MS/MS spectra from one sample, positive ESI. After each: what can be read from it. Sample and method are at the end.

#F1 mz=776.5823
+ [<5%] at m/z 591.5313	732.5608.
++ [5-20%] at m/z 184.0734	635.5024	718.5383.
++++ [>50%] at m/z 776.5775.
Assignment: No annotation. It comes off at 6.0 min.

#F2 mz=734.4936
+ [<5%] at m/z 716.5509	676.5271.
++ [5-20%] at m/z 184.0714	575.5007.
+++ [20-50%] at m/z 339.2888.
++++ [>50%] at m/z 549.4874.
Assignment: Lipid: PS 32:1 (C38H72NO10P, [M+H]+). It comes off at 5.4 min.
Fragment ions: 339.2888 = C21H39O3+; 549.4874 = C35H65O4+ (C3H8NO6P lost); 575.5007 = C37H67O4+ (CH6NO6P lost)

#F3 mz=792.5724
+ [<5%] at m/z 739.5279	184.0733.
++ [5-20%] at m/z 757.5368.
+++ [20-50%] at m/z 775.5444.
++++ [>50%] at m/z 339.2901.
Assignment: Ion C42H83NO10P+, likely [M+NH4]+ of C42H79O10P; structure open. Class: Glycerophospholipids. It comes off at 5.8 min.
Fragment ions: 184.0733 = C5H15NO4P+; 339.2901 = C21H39O3+; 739.5279 = C42H76O8P+ (2 H2O + NH3 lost); 757.5368 = C42H78O9P+ (H2O + NH3 lost); 775.5444 = C42H80O10P+ (NH3 lost)

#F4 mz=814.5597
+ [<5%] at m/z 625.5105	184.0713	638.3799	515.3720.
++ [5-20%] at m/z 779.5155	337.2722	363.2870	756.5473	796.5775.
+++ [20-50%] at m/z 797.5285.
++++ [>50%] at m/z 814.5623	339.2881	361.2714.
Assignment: Ion C44H81NO10P+, likely [M+NH4]+ of C44H77O10P; structure open. Class: Glycerophospholipids. It comes off at 5.3 min.
Fragment ions: 337.2722 = C21H37O3+; 339.2881 = C21H39O3+; 797.5285 = C44H78O10P+ (NH3 lost); 814.5623 = C44H81NO10P+ precursor

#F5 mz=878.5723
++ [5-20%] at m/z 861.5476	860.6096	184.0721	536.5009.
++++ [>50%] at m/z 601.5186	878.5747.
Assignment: Level 3: PI 36:3 | C45H81O13P | [M+NH4]+. Sum composition; the individual chains are not resolved. It comes off at 5.6 min.
Fragment ions: 536.5009 = C34H66NO3+; 601.5186 = C39H69O4+; 861.5476 = C45H82O13P+ (NH3 lost); 878.5747 = C45H85NO13P+ precursor

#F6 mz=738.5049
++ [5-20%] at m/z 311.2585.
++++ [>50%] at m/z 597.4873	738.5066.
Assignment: Composition C41H73NO8P+; not identified further. Class: Glycerophospholipids. It comes off at 5.9 min.
Fragment ions: 311.2585 = C19H35O3+; 597.4873 = C39H65O4+ (C2H8NO4P lost); 738.5066 = C41H73NO8P+ precursor

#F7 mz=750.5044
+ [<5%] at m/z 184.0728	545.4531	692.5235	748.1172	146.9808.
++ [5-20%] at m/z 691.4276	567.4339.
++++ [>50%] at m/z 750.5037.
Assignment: Ion C40H74NNaO8P+, likely [M+Na]+ of C40H74NO8P; structure open. Class: Glycerophospholipids. It comes off at 5.3 min.
Fragment ions: 545.4531 = C33H62NaO4+; 691.4276 = C37H65NaO8P+ (C3H9N lost); 750.5037 = C40H74NNaO8P+ precursor

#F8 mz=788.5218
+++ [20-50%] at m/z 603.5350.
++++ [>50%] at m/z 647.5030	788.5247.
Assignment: Composition C45H75NO8P+; not identified further. Class: Glycerophospholipids. It comes off at 6.0 min.
Fragment ions: 603.5350 = C39H71O4+ (C6H4NO4P lost); 647.5030 = C43H67O4+ (C2H8NO4P lost); 788.5247 = C45H75NO8P+ precursor

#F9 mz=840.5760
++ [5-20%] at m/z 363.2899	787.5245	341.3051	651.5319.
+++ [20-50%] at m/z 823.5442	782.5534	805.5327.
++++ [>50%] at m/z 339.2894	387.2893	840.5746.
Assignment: Ion C46H83NO10P+, likely [M+NH4]+ of C46H79O10P; structure open. Class: Glycerophospholipids. It comes off at 5.6 min.
Fragment ions: 339.2894 = C21H39O3+; 341.3051 = C21H41O3+; 363.2899 = C23H39O3+; 387.2893 = C25H39O3+; 787.5245 = C46H76O8P+ (2 H2O + NH3 lost); 823.5442 = C46H80O10P+ (NH3 lost); 840.5746 = C46H83NO10P+ precursor

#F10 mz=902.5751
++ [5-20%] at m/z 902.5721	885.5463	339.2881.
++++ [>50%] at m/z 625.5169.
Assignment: Ion C47H85NO13P+, likely [M+NH4]+ of C47H81O13P; structure open. Class: Glycerophospholipids. It comes off at 5.5 min.
Fragment ions: 339.2881 = C21H39O3+; 885.5463 = C47H82O13P+ (NH3 lost); 902.5721 = C47H85NO13P+ precursor

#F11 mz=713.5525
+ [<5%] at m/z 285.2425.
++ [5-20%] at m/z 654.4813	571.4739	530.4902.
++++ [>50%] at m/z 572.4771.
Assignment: Lipid SM 33:0;O2 (C38H79N2O6P, [M+Na]+); chains and positions are not fixed. It comes off at 5.7 min.
Fragment ions: 654.4813 = C35H70NNaO6P+ (C3H9N lost)

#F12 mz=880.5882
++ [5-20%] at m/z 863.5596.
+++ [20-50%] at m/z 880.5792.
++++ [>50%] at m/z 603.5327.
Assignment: Ion C45H87NO13P+, likely [M+NH4]+ of C45H83O13P; structure open. Class: Glycerophospholipids. It comes off at 6.0 min.
Fragment ions: 603.5327 = C39H71O4+; 863.5596 = C45H84O13P+ (NH3 lost)

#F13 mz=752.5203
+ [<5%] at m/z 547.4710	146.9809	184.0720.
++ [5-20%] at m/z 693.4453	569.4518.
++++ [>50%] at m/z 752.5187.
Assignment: Ion C40H76NNaO8P+, likely [M+Na]+ of C40H76NO8P; structure open. Class: Glycerophospholipids. It comes off at 5.6 min.
Fragment ions: 146.9809 = C2H5NaO4P+; 693.4453 = C37H67NaO8P+ (C3H9N lost); 752.5187 = C40H76NNaO8P+ precursor

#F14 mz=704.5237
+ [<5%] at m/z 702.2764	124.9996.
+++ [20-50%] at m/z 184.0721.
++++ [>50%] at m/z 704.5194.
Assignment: PC 30:1, C38H74NO8P, [M+H]+; phosphatidylcholine by its class-specific fragments. It comes off at 5.3 min.
Fragment ions: 124.9996 = C2H6O4P+; 184.0721 = C9H12O4+•; 704.5194 = C38H75NO8P+ precursor

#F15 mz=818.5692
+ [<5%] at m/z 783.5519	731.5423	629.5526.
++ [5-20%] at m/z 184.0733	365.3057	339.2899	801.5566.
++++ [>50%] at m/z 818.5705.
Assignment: Formula only (level 4): ion C47H81NO8P+; adduct uncertain. It comes off at 5.9 min.
Fragment ions: 184.0733 = C5H15NO4P+; 339.2899 = C21H39O3+; 365.3057 = C23H41O3+; 629.5526 = C41H73O4+ (C6H8NO4P lost); 783.5519 = C47H78NO6P+•; 818.5705 = C47H81NO8P+ precursor

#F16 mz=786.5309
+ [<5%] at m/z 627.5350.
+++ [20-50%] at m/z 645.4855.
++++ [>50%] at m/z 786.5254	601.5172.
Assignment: [M+H]+ of PS 36:3, C42H76NO10P (rule-based lipid annotation). It comes off at 5.6 min.
Fragment ions: 601.5172 = C39H69O4+ (C3H8NO6P lost); 627.5350 = C41H71O4+ (CH6NO6P lost); 645.4855 = C36H70O7P+ (C6H7NO3 lost); 786.5254 = C42H77NO10P+ precursor

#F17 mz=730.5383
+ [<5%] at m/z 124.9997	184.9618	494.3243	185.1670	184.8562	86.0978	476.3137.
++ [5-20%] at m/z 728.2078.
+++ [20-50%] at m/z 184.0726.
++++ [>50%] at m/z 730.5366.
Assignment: phosphatidylcholine; PC 32:2; C40H76NO8P; [M+H]+. Only the total of carbons and double bonds is known. It comes off at 5.7 min.
Fragment ions: 124.9997 = C2H6O4P+; 184.0726 = C5H15NO4P+; 476.3137 = C24H47NO6P+; 494.3243 = C24H49NO7P+; 730.5366 = C40H77NO8P+ precursor

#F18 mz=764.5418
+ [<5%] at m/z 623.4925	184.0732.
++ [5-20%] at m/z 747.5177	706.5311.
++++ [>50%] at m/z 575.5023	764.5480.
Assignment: phosphatidylglycerol (or its isomer BMP); PG 34:2; C40H75O10P; [M+NH4]+. Sum composition; the individual chains are not resolved. It comes off at 5.5 min.
Fragment ions: 575.5023 = C37H67O4+ (C3H12NO6P lost); 747.5177 = C40H76O10P+ (NH3 lost); 764.5480 = C40H79NO10P+ precursor

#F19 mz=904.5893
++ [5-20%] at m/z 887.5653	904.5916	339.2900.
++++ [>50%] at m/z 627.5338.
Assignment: Ion C47H87NO13P+, likely [M+NH4]+ of C47H83O13P; structure open. Class: Glycerophospholipids. It comes off at 5.9 min.
Fragment ions: 339.2900 = C21H39O3+; 627.5338 = C41H71O4+; 887.5653 = C47H84O13P+ (NH3 lost); 904.5916 = C47H87NO13P+ precursor

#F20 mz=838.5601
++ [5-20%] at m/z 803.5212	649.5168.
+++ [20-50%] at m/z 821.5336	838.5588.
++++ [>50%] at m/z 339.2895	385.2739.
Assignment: Tentative composition C46H81NO10P+. It comes off at 5.2 min.
Fragment ions: 339.2895 = C21H39O3+; 803.5212 = C46H76O9P+ (H2O + NH3 lost); 821.5336 = C46H78O10P+ (NH3 lost); 838.5588 = C46H81NO10P+ precursor

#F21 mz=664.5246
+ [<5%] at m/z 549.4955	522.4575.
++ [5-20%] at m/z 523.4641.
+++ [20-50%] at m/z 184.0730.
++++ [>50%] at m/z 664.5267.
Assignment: [M+H]+ of PC O-28:0, C36H74NO7P (rule-based lipid annotation). Sum composition; the individual chains are not resolved. It comes off at 5.6 min.
Fragment ions: 184.0730 = C5H15NO4P+; 664.5267 = C36H75NO7P+ precursor

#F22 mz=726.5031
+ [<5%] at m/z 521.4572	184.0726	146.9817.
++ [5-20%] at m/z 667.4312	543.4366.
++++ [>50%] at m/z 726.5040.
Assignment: Lipid PC 30:1 (C38H74NO8P, [M+Na]+); chains and positions are not fixed. It comes off at 5.4 min.
Fragment ions: 146.9817 = C2H5NaO4P+; 543.4366 = C33H60NaO4+ (C5H14NO4P lost); 667.4312 = C35H65NaO8P+ (C3H9N lost); 726.5040 = C38H74NNaO8P+ precursor

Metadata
Source: Homo sapiens
Strain: HuH-7_Lok
Dose: 200 µM oleate for 24 h
Material: HuH-7_Lok liver cell line cells
Treatment: BSA-oleate
Medium: delipidated serum DMEM
Genotype: PNPLA3 knockdown (shRNA)
Title: Metabolomics Workbench ST000679 - GNPS - Functional genomics study on Non Alcoholic fatty liver disease (NAFLD) - part II
Tags: Metabolomics Workbench, ST000679, MS analysis
